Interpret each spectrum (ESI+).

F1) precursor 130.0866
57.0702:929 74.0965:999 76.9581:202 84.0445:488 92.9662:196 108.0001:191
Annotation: Likely formula C6H11NO2 ([M+H]+, ion C6H12NO2+). Eluted at 20.6 min. Collision energy 40.
Chance of each structure for C6H11NO2 [M+H]+: Pipecolic acid, O=C(O)C1CCCCN1 0.37 | N-(2-methylpropyl)-2-oxoacetamide, CC(C)CNC(=O)C=O 0.04 | something else 0.59
Peaks: 84.0445 C4H6NO+ (C2H6O lost) | 74.0965 C4H12N+ (C2O2 lost) | 57.0702 C4H9+ (C2H3NO2 lost)

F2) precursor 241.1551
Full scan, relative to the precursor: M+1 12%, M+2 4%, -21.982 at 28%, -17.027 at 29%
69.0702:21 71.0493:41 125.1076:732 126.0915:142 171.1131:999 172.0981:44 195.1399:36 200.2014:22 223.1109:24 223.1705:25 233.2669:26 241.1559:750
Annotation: Composition C12H21N2O3+; not identified further. Likely class: Carboxylic acids and derivatives. Eluted at 20.6 min. Collision energy 40.
Peaks: 241.1559 precursor | 172.0981 C8H14NO3+ (C4H7N lost) | 171.1131 C8H15N2O2+ (C4H6O lost) | 126.0915 C7H12NO+ | 125.1076 C7H13N2+ | 71.0493 C4H7O+

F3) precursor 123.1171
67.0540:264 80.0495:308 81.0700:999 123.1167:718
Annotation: Composition C9H15+; not identified further. Eluted at 20.6 min. Collision energy 40.
Peaks: 123.1167 precursor | 81.0700 C6H9+ (C3H6 lost) | 67.0540 C5H7+ (C4H8 lost)

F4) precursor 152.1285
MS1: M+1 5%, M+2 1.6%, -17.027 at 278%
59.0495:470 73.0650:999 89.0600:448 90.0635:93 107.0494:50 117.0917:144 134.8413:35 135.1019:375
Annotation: Likely formula C6H14O3 ([M+NH4]+, ion C6H18NO3+). Likely class: Organooxygen compounds. Eluted at 20.6 min. Collision energy 40.
Chance of each structure for C6H14O3 [M+NH4]+: 2-(2-Ethoxyethoxy)ethanol, CCOCCOCCO 0.60 | something else 0.40
Peaks: 135.1019 C6H15O3+ (NH3 lost) | 117.0917 C6H13O2+ (H2O + NH3 lost) | 89.0600 C4H9O2+ (C2H9NO lost) | 73.0650 C4H9O+ (C2H9NO2 lost) | 59.0495 C3H7O+ (C3H11NO2 lost)

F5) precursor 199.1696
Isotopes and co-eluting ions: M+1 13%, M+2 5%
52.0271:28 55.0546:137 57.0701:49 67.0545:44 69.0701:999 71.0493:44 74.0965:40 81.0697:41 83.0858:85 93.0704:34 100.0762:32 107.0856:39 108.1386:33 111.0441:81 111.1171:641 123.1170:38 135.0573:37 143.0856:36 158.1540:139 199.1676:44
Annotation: Composition C12H23O2+; not identified further. Eluted at 20.6 min. Collision energy 40.
Peaks: 199.1676 precursor | 111.1171 C8H15+ (C4H8O2 lost) | 83.0858 C6H11+ | 81.0697 C6H9+ | 71.0493 C4H7O+ | 69.0701 C5H9+ | 67.0545 C5H7+ | 57.0701 C4H9+ | 55.0546 C4H7+

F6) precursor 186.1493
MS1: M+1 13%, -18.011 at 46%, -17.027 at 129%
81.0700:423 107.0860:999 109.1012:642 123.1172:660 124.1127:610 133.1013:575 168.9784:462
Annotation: Composition C10H20NO2+; not identified further. Eluted at 20.6 min. Collision energy 40.
Peaks: 133.1013 C10H13+ (2 H2O + NH3 lost) | 124.1127 C8H14N+ (C2H6O2 lost) | 123.1172 C9H15+ (CH5NO2 lost) | 109.1012 C8H13+ (C2H7NO2 lost) | 107.0860 C8H11+ (C2H9NO2 lost) | 81.0700 C6H9+

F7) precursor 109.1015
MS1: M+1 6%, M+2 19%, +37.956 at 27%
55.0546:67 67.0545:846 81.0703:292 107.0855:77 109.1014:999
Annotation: Composition C8H13+; not identified further. Eluted at 20.6 min. Collision energy 40.
Peaks: 109.1014 precursor | 81.0703 C6H9+ (C2H4 lost) | 67.0545 C5H7+ (C3H6 lost) | 55.0546 C4H7+ (C4H6 lost)

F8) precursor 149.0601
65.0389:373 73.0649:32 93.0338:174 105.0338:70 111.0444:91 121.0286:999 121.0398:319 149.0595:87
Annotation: Composition C9H9O2+; not identified further. Eluted at 20.6 min. Collision energy 40.
Chance of each structure for C9H10O3 [M+H-H2O]+: Ethyl salicylate, CCOC(=O)c1ccccc1O 0.23 | 2-Ethoxybenzoic acid, CCOc1ccccc1C(=O)O 0.03 | something else 0.74
Peaks: 149.0595 precursor | 121.0286 C7H5O2+ (C2H4 lost) | 111.0444 C6H7O2+ (C3H2 lost) | 105.0338 C7H5O+ (C2H4O lost) | 93.0338 C6H5O+ (C3H4O lost) | 65.0389 C5H5+ (C4H4O2 lost)

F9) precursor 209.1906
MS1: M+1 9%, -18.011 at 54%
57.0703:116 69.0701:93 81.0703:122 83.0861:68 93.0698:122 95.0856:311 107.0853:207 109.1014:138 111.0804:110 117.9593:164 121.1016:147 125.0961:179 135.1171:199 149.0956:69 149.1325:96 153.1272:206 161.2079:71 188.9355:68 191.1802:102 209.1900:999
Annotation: Composition C14H25O+; not identified further. Eluted at 20.6 min. Collision energy 40.
Peaks: 209.1900 precursor | 191.1802 C14H23+ (H2O lost) | 153.1272 C10H17O+ (C4H8 lost) | 149.1325 C11H17+ (C3H8O lost) | 135.1171 C10H15+ (C4H10O lost) | 125.0961 C8H13O+ (C6H12 lost) | 121.1016 C9H13+ (C5H12O lost) | 111.0804 C7H11O+ (C7H14 lost) | 109.1014 C8H13+ | 107.0853 C8H11+ | 95.0856 C7H11+ | 93.0698 C7H9+ | 83.0861 C6H11+ | 81.0703 C6H9+ | 69.0701 C5H9+ | 57.0703 C4H9+

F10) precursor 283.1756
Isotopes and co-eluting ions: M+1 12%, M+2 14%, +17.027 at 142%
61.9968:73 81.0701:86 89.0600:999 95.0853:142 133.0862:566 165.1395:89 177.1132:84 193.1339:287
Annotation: Best structure, with high confidence: Hexaethylene glycol, OCCOCCOCCOCCOCCOCCO (C12H26O7, [M+H]+). Likely class: Organooxygen compounds. Eluted at 20.6 min. Collision energy 40.
Chance of each structure for C12H26O7 [M+H]+: Hexaethylene glycol, OCCOCCOCCOCCOCCOCCO 0.98 | something else 0.02
Peaks: 177.1132 C8H17O4+ | 133.0862 C6H13O3+ | 95.0853 C7H11+ | 89.0600 C4H9O2+ | 81.0701 C6H9+

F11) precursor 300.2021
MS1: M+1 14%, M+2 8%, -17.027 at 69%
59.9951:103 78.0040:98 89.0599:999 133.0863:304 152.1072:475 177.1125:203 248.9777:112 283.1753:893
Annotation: Composition C12H30NO7+; not identified further. Eluted at 20.6 min. Collision energy 40.
Peaks: 283.1753 C12H27O7+ (NH3 lost) | 152.1072 C9H14NO+ | 133.0863 C6H13O3+ | 89.0599 C4H9O2+

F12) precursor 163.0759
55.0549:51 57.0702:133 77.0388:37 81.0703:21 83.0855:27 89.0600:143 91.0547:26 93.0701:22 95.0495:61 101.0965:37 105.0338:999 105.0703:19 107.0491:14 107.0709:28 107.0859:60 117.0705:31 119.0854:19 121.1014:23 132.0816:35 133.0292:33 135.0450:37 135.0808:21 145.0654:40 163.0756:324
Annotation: Composition C10H11O2+; not identified further. Eluted at 20.6 min. Collision energy 40.
Chance of each structure for C10H10O2 [M+H]+: Benzoylacetone, CC(=O)CC(=O)c1ccccc1 0.48 | Allyl benzoate, C=CCOC(=O)c1ccccc1 0.10 | something else 0.42
Peaks: 163.0756 precursor | 107.0859 C8H11+ (C2O2 lost) | 105.0338 C7H5O+ (C3H6O lost) | 95.0495 C6H7O+ (C4H4O lost) | 55.0549 C4H7+

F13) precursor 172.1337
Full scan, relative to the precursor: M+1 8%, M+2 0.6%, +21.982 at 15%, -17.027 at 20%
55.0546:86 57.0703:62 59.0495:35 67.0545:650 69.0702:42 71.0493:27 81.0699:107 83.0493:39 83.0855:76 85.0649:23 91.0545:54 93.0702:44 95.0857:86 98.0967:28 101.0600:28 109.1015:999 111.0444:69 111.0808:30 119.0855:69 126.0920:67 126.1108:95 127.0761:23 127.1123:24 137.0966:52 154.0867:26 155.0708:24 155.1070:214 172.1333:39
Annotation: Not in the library, but it fragments like FA 9:2 offset by +17.0265 = +H3N. (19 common, 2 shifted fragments) That gives C9H18NO2+. Suggests ammonia added, most simply the ammonium adduct of the same compound. The formula is firmer than the structure. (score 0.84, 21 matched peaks). Eluted at 20.6 min. Collision energy 40.
Peaks: 172.1333 precursor | 155.1070 C9H15O2+ (NH3 lost) | 137.0966 C9H13O+ (H2O + NH3 lost) | 126.0920 C7H12NO+ (C2H6O lost) | 119.0855 C9H11+ (2 H2O + NH3 lost) | 111.0808 C7H11O+ (C2H7NO lost) | 109.1015 C8H13+ (CH5NO2 lost) | 98.0967 C6H12N+ (C3H6O2 lost) | 95.0857 C7H11+ (C2H7NO2 lost) | 93.0702 C7H9+ (C2H9NO2 lost) | 91.0545 C7H7+ (C2H11NO2 lost) | 85.0649 C5H9O+ (C4H9NO lost) | 83.0855 C6H11+ (C3H7NO2 lost) | 81.0699 C6H9+ (C3H9NO2 lost) | 71.0493 C4H7O+ | 69.0702 C5H9+ | 67.0545 C5H7+ | 59.0495 C3H7O+ | 57.0703 C4H9+ | 55.0546 C4H7+

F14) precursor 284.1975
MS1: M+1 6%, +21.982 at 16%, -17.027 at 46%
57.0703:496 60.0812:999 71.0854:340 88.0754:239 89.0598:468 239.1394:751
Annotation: Tentative composition C14H26N3O3+. Eluted at 20.6 min. Collision energy 40.
Peaks: 239.1394 C12H19N2O3+ (C2H7N lost) | 88.0754 C4H10NO+ | 71.0854 C5H11+ | 60.0812 C3H10N+ | 57.0703 C4H9+

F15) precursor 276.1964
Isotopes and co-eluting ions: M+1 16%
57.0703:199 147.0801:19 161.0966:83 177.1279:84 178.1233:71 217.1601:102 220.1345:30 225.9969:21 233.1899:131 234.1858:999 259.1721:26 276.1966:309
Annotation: Composition C17H26NO2+; not identified further. Eluted at 20.6 min. Collision energy 40.
Chance of each structure for C17H25NO2 [M+H]+: CC(C)(C)c1cc(C2CC(=O)N2)cc(C(C)(C)C)c1O (in silico) 0.10 | 3-(3,5-ditert-butyl-2-hydroxyphenyl)prop-2-enamide, CC(C)(C)c1cc(C=CC(N)=O)c(O)c(C(C)(C)C)c1 0.03 | something else 0.87
Peaks: 276.1966 precursor | 234.1858 C15H24NO+ (C2H2O lost) | 233.1899 C16H25O+ (HNCO lost) | 217.1601 C15H21O+ (C2H5NO lost) | 178.1233 C11H16NO+ (C6H10O lost) | 177.1279 C12H17O+ (C5H9NO lost) | 161.0966 C11H13O+ | 57.0703 C4H9+

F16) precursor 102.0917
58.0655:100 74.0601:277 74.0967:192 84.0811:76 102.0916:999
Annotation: Composition C5H12NO+; not identified further. Eluted at 20.6 min. Collision energy 40.
Peaks: 102.0916 precursor | 84.0811 C5H10N+ (H2O lost) | 74.0967 C4H12N+ (CO lost) | 74.0601 C3H8NO+ (C2H4 lost) | 58.0655 C3H8N+ (C2H4O lost)

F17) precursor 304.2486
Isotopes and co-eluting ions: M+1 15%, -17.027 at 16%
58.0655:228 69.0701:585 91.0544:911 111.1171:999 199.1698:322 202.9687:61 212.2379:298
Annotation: Composition C16H34NO4+; not identified further. Likely class: Carboxylic acids and derivatives. Eluted at 20.7 min. Collision energy 40.
Peaks: 212.2379 C14H30N+ (C2H4O4 lost) | 199.1698 C12H23O2+ | 111.1171 C8H15+ | 91.0544 C7H7+ | 69.0701 C5H9+

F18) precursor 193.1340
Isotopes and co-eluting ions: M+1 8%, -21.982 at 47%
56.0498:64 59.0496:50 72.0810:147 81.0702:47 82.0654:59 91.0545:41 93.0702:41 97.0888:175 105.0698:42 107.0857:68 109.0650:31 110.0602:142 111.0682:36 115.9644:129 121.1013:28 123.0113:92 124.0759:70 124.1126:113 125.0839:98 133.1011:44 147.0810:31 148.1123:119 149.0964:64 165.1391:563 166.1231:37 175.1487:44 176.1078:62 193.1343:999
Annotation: Composition C11H17N2O+; not identified further. Eluted at 20.7 min. Collision energy 40.
Peaks: 193.1343 precursor | 176.1078 C11H14NO+ (NH3 lost) | 166.1231 C10H16NO+ (HCN lost) | 165.1391 C10H17N2+ (CO lost) | 149.0964 C10H13O+ (CH4N2 lost) | 148.1123 C10H14N+ (CH3NO lost) | 147.0810 C10H11O+ (CH6N2 lost) | 133.1011 C10H13+ (CH4N2O lost) | 124.1126 C8H14N+ (C3H3NO lost) | 124.0759 C7H10NO+ (C4H7N lost) | 121.1013 C9H13+ (C2H4N2O lost) | 110.0602 C6H8NO+ (C5H9N lost) | 109.0650 C7H9O+ (C4H8N2 lost) | 107.0857 C8H11+ (C3H6N2O lost) | 105.0698 C8H9+ (C3H8N2O lost) | 93.0702 C7H9+ | 91.0545 C7H7+ | 82.0654 C5H8N+ | 81.0702 C6H9+ | 72.0810 C4H10N+ | 59.0496 C3H7O+ | 56.0498 C3H6N+

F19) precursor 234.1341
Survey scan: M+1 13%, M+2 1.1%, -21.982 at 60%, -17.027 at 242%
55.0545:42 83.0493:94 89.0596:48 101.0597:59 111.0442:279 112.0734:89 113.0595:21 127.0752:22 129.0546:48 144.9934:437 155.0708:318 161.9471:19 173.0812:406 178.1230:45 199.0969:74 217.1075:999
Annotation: Composition C10H20NO5+; not identified further. Eluted at 20.7 min. Collision energy 40.
Peaks: 217.1075 C10H17O5+ (NH3 lost) | 199.0969 C10H15O4+ (H2O + NH3 lost) | 173.0812 C8H13O4+ (C2H7NO lost) | 155.0708 C8H11O3+ (C2H9NO2 lost) | 129.0546 C6H9O3+ | 111.0442 C6H7O2+ | 101.0597 C5H9O2+ | 89.0596 C4H9O2+ | 83.0493 C5H7O+ | 55.0545 C4H7+

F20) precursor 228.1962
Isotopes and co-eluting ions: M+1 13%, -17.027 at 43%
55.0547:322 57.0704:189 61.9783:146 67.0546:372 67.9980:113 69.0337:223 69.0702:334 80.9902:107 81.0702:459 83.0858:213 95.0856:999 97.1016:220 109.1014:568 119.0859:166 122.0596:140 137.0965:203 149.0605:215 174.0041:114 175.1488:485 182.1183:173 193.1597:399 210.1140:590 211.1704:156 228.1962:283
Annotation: Composition C13H26NO2+; not identified further. Eluted at 20.7 min. Collision energy 40.
Peaks: 228.1962 precursor | 211.1704 C13H23O2+ (NH3 lost) | 193.1597 C13H21O+ (H2O + NH3 lost) | 175.1488 C13H19+ (2 H2O + NH3 lost) | 119.0859 C9H11+ | 109.1014 C8H13+ | 97.1016 C7H13+ | 95.0856 C7H11+ | 83.0858 C6H11+ | 81.0702 C6H9+ | 69.0702 C5H9+ | 69.0337 C4H5O+ | 67.0546 C5H7+ | 57.0704 C4H9+ | 55.0547 C4H7+

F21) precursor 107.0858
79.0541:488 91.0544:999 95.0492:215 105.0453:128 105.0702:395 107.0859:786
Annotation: Composition C8H11+; not identified further. Eluted at 20.7 min. Collision energy 40.
Chance of each structure for C8H12O [M+H-H2O]+: 2,5-dimethylcyclohexa-2,4-dien-1-ol, CC1=CC=C(C)C(O)C1 0.07 | 1,5-dimethylcyclohexa-2,4-dien-1-ol, CC1=CC=CC(C)(O)C1 0.06 | 1,4-dimethylcyclohexa-2,4-dien-1-ol, CC1=CCC(C)(O)C=C1 0.05 | something else 0.82
Peaks: 107.0859 precursor | 91.0544 C7H7+ (CH4 lost) | 79.0541 C6H7+ (C2H4 lost)

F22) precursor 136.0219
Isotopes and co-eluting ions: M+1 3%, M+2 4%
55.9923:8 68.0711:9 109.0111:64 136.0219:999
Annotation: Composition C7H6NS+; not identified further. Eluted at 20.7 min. Collision energy 40.
Peaks: 136.0219 precursor | 109.0111 C6H5S+ (HCN lost)

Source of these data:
Instrument: Thermo Q Exactive HF-X Orbitrap
Study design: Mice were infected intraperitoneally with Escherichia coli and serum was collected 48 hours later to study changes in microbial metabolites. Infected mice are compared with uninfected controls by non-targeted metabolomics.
Run type: pooled QC
Method: positive ion data-dependent MS/MS
Run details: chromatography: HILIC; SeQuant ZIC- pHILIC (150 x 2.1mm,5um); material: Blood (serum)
Study: Aromatic Microbial Metabolite Hippuric Acid Potentiates Pro-Inflammatory Responses in Macrophages through TLR-MyD88 Signaling and Lipid Remodeling - Non-targeted metabolomics of C57BL/6 mice infected with Escherichia coli
